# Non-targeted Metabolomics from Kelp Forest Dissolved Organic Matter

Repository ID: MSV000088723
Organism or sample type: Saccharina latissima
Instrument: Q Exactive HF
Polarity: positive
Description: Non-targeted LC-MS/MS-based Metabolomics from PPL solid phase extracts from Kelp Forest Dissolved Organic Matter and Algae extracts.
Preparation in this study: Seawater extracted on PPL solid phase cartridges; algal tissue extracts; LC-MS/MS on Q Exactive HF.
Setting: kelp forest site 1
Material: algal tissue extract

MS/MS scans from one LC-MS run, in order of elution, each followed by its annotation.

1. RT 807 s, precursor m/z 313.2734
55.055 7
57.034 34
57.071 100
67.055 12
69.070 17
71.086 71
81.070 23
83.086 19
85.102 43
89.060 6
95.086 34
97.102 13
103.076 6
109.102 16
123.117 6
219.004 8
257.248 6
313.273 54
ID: Peaks explained: 95.086 C7H11+, 85.102 C6H13+, 81.070 C6H9+, 71.086 C5H11+, 57.071 C4H9+, 57.034 C3H5O+. Composition C19H37O3+; not identified further. Class: Glycerolipids.

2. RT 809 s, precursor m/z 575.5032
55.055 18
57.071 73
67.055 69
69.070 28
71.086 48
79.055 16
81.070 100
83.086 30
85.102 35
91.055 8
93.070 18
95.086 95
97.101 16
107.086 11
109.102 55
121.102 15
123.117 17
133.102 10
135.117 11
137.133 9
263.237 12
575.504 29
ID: Assigned ions: 95.086 C7H11+, 81.070 C6H9+, 67.055 C5H7+, 57.071 C4H9+. Composition C37H67O4+; not identified further. Class: Glycerolipids.

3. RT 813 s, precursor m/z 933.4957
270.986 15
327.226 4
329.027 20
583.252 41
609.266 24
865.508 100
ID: No annotation.

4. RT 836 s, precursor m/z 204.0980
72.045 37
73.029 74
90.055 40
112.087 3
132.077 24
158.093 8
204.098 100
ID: Fragments: 158.093 C6H12N3O2+, 132.077 C4H10N3O2+, 112.087 C5H10N3+, 90.055 C3H8NO2+, 73.029 C3H5O2+, 72.045 C3H6NO+. Best ion formula, uncertain: C7H14N3O4+.

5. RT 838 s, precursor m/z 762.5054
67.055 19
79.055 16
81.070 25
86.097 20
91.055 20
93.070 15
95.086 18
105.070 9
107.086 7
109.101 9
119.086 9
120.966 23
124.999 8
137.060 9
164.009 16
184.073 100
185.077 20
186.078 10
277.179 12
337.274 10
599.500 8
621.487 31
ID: Composition C41H74NNaO8P+; not identified further. Class: Glycerophospholipids. This ion alone may not settle the call.

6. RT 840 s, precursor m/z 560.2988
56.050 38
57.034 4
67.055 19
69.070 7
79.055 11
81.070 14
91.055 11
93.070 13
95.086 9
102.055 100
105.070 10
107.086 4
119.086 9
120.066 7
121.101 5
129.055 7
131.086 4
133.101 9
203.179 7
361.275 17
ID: Peaks explained: 361.275 C23H37O3+, 102.055 C4H8NO2+, 93.070 C7H9+, 81.070 C6H9+, 67.055 C5H7+, 56.050 C3H6N+. C27H47NO9P+; most likely C27H46NO9P as [M+H]+. No structure assigned. Class: Glycerophospholipids.

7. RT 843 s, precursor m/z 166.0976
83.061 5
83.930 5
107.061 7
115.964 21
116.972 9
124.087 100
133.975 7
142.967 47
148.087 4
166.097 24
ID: Main product ions: 148.087 C8H10N3+, 124.087 C6H10N3+, 107.061 C6H7N2+, 83.061 C4H7N2+. C8H12N3O+; most likely C8H11N3O as [M+H]+. No structure assigned.

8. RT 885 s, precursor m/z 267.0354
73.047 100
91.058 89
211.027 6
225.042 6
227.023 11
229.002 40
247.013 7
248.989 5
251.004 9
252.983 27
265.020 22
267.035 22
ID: No annotation.

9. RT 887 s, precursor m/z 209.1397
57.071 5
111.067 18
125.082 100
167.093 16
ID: Best ion formula, uncertain: C10H17N4O+.
